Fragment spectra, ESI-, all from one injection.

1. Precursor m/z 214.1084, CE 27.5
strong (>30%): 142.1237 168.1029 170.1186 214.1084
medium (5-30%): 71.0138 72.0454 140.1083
Fragment formulas: 170.1186 C9H16NO2-, 168.1029 C9H14NO2-, 142.1237 C8H16NO-, 140.1083 C8H14NO-, 72.0454 C3H6NO-, 71.0138 C3H3O2-. Composition C10H16NO4-; not identified further.

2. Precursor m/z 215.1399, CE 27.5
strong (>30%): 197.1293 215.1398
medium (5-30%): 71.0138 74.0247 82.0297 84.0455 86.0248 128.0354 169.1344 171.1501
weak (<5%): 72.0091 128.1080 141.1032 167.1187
Fragment formulas: 197.1293 C10H17N2O2-, 128.0354 C5H6NO3-, 84.0455 C4H6NO-. Composition C10H19N2O3-; not identified further. Class: Carboxylic acids and derivatives.

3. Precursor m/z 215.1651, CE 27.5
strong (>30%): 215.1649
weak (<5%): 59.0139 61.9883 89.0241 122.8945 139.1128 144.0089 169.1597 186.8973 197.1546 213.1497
Peaks explained: 197.1546 C12H21O2-, 169.1597 C11H21O-, 139.1128 C9H15O-, 59.0139 C2H3O2-. Composition C12H23O3-; not identified further.

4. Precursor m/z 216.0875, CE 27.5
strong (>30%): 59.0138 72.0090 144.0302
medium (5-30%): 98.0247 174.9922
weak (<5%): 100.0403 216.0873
Main product ions: 144.0302 C5H6NO4-, 98.0247 C4H4NO2-, 72.0090 C2H2NO2-, 59.0138 C2H3O2-. C9H14NO5-; most likely C9H15NO5 as [M-H]-. No structure assigned.

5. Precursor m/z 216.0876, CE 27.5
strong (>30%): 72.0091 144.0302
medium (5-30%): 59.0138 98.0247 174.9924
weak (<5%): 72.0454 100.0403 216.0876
Peaks explained: 144.0302 C5H6NO4-, 72.0091 C2H2NO2-. C9H14NO5-; most likely C9H15NO5 as [M-H]-. No structure assigned.

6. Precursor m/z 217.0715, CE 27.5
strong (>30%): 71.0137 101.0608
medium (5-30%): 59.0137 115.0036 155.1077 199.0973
Assigned ions: 115.0036 C4H3O4-, 101.0608 C5H9O2-, 71.0137 C3H3O2-, 59.0137 C2H3O2-. C9H13O6-; most likely C9H14O6 as [M-H]-. No structure assigned.

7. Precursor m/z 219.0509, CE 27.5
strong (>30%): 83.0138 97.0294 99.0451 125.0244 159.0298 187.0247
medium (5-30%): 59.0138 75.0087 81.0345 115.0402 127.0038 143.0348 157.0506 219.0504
Assigned ions: 187.0247 C7H7O6-, 125.0244 C6H5O3-. Composition C8H11O7-; not identified further. Class: Carboxylic acids and derivatives.

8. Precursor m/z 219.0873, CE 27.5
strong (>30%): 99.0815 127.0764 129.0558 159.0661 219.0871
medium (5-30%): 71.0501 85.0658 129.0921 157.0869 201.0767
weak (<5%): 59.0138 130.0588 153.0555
Peaks explained: 129.0558 C6H9O3-, 99.0815 C6H11O-. Composition C9H15O6-; not identified further.

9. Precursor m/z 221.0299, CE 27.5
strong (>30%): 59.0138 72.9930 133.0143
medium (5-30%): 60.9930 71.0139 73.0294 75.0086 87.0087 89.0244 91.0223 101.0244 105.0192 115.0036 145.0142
Fragment formulas: 133.0143 C4H5O5-, 72.9930 C2HO3-, 59.0138 C2H3O2-. C7H9O8-; most likely C7H10O8 as [M-H]-. No structure assigned.

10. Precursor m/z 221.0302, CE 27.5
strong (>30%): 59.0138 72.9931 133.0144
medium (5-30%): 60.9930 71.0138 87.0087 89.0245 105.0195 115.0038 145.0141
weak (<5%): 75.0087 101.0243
Fragment formulas: 133.0144 C4H5O5-, 72.9931 C2HO3-, 59.0138 C2H3O2-. C7H9O8-; most likely C7H10O8 as [M-H]-. No structure assigned.

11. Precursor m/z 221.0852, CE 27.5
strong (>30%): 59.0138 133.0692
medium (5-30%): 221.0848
Main product ions: 133.0692 C6H13OS-, 59.0138 C2H3O2-. Precursor ion composition C9H17O4S-; no structure assigned.

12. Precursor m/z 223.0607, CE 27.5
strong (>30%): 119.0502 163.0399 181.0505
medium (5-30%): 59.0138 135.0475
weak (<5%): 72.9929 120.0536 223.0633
Fragment formulas: 181.0505 C9H9O4-, 119.0502 C8H7O-. Composition C11H11O5-; not identified further.

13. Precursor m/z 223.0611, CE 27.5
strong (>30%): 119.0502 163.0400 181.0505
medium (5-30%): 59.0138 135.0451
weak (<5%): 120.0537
Assigned ions: 181.0505 C9H9O4-, 163.0400 C9H7O3-, 119.0502 C8H7O-, 59.0138 C2H3O2-. Composition C11H11O5-; not identified further.

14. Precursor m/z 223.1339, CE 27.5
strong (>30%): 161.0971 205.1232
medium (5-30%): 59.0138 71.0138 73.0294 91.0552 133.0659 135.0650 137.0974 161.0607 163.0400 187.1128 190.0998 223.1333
Assigned ions: 205.1232 C13H17O2-, 161.0971 C11H13O-, 73.0294 C3H5O2-, 71.0138 C3H3O2-. Composition C13H19O3-; not identified further.

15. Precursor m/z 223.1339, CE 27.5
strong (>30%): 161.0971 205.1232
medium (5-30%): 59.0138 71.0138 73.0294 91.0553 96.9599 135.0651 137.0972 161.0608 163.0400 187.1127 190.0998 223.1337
Composition C13H19O3-; not identified further.

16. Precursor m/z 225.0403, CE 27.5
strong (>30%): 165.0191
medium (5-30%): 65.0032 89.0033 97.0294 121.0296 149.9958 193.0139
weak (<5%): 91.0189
Fragment formulas: 165.0191 C8H5O4-, 121.0296 C7H5O2-, 97.0294 C5H5O2-, 65.0032 C4HO-. Composition C10H9O6-; not identified further. Class: Phenols.

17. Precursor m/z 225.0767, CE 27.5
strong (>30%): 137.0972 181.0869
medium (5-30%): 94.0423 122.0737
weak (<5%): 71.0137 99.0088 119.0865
Fragments: 181.0869 C10H13O3-, 137.0972 C9H13O-, 119.0865 C9H11-, 99.0088 C4H3O3-. C11H13O5-; most likely C11H14O5 as [M-H]-. No structure assigned.

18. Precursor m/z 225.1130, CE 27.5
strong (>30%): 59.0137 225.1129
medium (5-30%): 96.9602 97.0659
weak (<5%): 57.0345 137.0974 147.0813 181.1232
Main product ions: 97.0659 C6H9O-, 59.0137 C2H3O2-, 57.0345 C3H5O-. C12H17O4-; most likely C12H18O4 as [M-H]-. No structure assigned.
Chance of each structure for C12H18O4 [M-H]-: 41% 12-hydroxyjasmonic acid, O=C(O)CC1CCC(=O)C1CC=CCCO | 6% 4'-hydroxyjasmonic acid, CC(O)C=CCC1C(=O)CCC1CC(=O)O | 53% not listed

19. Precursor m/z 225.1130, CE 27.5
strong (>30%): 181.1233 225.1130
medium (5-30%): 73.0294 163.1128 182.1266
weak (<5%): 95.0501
Fragment formulas: 181.1233 C11H17O2-, 73.0294 C3H5O2-. C12H17O4-; most likely C12H18O4 as [M-H]-. No structure assigned.

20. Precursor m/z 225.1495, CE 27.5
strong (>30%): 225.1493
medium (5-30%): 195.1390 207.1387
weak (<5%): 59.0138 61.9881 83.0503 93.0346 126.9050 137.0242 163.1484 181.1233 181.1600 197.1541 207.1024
Main product ions: 207.1387 C13H19O2-, 195.1390 C12H19O2-, 93.0346 C6H5O-, 59.0138 C2H3O2-. Composition C13H21O3-; not identified further. Class: Fatty Acyls.

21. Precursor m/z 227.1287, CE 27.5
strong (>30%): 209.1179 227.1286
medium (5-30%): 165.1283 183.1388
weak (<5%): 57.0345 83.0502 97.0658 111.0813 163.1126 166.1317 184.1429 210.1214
Main product ions: 209.1179 C12H17O3-, 183.1388 C11H19O2-, 165.1283 C11H17O-, 163.1126 C11H15O-, 111.0813 C7H11O-, 97.0658 C6H9O-. Composition C12H19O4-; not identified further.

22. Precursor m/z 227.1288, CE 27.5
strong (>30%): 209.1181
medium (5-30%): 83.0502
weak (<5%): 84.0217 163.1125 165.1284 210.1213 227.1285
Peaks explained: 209.1181 C12H17O3-, 83.0502 C5H7O-. Composition C12H19O4-; not identified further.

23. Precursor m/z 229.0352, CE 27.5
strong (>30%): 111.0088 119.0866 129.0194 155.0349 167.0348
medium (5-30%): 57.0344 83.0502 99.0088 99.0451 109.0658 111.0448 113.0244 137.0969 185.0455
Main product ions: 167.0348 C8H7O4-, 155.0349 C7H7O4-, 129.0194 C5H5O4-, 113.0244 C5H5O3-, 111.0088 C5H3O3-, 99.0088 C4H3O3-. C9H9O7-; most likely C9H10O7 as [M-H]-. No structure assigned.

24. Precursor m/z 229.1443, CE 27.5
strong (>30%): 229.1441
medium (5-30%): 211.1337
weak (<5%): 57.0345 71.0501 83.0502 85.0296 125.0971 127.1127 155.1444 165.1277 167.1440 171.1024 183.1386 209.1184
Peaks explained: 211.1337 C12H19O3-, 171.1024 C9H15O3-, 127.1127 C8H15O-, 125.0971 C8H13O-. Composition C12H21O4-; not identified further.

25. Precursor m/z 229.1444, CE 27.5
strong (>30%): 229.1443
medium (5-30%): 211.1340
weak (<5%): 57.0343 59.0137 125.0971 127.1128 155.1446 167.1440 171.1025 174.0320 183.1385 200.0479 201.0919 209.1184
Fragment formulas: 211.1340 C12H19O3-, 171.1025 C9H15O3-, 127.1128 C8H15O-, 125.0971 C8H13O-. Composition C12H21O4-; not identified further.

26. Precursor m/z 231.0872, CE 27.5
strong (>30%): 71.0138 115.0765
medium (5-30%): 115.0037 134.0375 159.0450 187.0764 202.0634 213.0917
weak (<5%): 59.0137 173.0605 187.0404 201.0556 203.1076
Peaks explained: 115.0765 C6H11O2-, 71.0138 C3H3O2-. C10H15O6-; most likely C10H16O6 as [M-H]-. No structure assigned.
Chance of each structure for C10H16O6 [M-H]-: 12% 2-hexanoyloxybutanedioic acid, CCCCCC(=O)OC(CC(=O)O)C(=O)O (in silico) | 88% not listed

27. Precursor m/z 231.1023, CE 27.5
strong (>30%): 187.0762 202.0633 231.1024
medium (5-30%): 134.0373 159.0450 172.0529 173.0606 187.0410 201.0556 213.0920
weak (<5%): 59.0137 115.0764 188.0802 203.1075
Assigned ions: 201.0556 C12H9O3-, 187.0762 C12H11O2-, 173.0606 C11H9O2-. C14H15O3-; most likely C14H16O3 as [M-H]-. No structure assigned.

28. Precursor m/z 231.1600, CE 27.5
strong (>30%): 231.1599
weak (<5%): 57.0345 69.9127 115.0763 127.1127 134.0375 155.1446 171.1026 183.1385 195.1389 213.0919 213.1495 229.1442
Fragment formulas: 213.1495 C12H21O3-, 171.1026 C9H15O3-. C12H23O4-; most likely C12H24O4 as [M-H]-. No structure assigned.
Chance of each structure for C12H24O4 [M-H]-: 22% 9,10-dihydroxydodecanoic acid, CCC(O)C(O)CCCCCCCC(=O)O | 13% O=C(O)CCCCCCCC(O)CCCO (in silico) | 8% 9,11-dihydroxydodecanoic acid, CC(O)CC(O)CCCCCCCC(=O)O | 57% not listed

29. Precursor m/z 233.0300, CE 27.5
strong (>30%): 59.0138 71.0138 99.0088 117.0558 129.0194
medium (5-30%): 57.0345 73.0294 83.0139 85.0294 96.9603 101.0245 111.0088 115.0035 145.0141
Peaks explained: 129.0194 C5H5O4-, 117.0558 C5H9O3-, 111.0088 C5H3O3-, 99.0088 C4H3O3-, 71.0138 C3H3O2-, 59.0138 C2H3O2-. C8H9O8-; most likely C8H10O8 as [M-H]-. No structure assigned.

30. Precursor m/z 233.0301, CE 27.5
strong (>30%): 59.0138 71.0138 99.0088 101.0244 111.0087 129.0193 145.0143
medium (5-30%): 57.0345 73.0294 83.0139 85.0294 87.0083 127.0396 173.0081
Fragment formulas: 145.0143 C5H5O5-, 101.0244 C4H5O3-, 71.0138 C3H3O2-, 59.0138 C2H3O2-. C8H9O8-; most likely C8H10O8 as [M-H]-. No structure assigned.

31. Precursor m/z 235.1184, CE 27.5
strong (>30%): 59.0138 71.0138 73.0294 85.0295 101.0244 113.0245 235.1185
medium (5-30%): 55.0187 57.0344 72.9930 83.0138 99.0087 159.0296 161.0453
Fragments: 101.0244 C4H5O3-, 71.0138 C3H3O2-, 59.0138 C2H3O2-. C10H19O6-; most likely C10H20O6 as [M-H]-. No structure assigned. Class: Organooxygen compounds.
Chance of each structure for C10H20O6 [M-H]-: 8% 2-(hydroxymethyl)-6-(2-methylpropoxy)oxane-3,4,5-triol, CC(C)COC1OC(CO)C(O)C(O)C1O | 5% Butyl-a-glucopyranoside, CCCCOC1OC(CO)C(O)C(O)C1O | 3% 2,5-bis(hydroxymethyl)-2-(2-methylpropoxy)oxolane-3,4-diol, CC(C)COC1(CO)OC(CO)C(O)C1O | 84% not listed

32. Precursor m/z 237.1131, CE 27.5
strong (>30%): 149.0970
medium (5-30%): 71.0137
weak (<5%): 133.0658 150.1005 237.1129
Peaks explained: 149.0970 C10H13O-, 71.0137 C3H3O2-. C13H17O4-; most likely C13H18O4 as [M-H]-. No structure assigned.
Chance of each structure for C13H18O4 [M-H]-: 12% C=CC=CC1(C)CC(C(=O)CC(C)O)C(=O)O1 | 88% not listed

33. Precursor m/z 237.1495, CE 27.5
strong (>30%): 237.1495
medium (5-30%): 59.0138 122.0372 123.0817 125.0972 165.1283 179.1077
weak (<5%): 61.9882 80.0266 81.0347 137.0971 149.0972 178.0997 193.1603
Main product ions: 179.1077 C11H15O2-, 165.1283 C11H17O-, 125.0972 C8H13O-, 59.0138 C2H3O2-. Composition C14H21O3-; not identified further.

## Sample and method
Source given for the study: Solanum nigrum
Instrument: Q Exactive
Project: Reference metabolome of Solanum nigrum, several tissues, redundant spectra removed
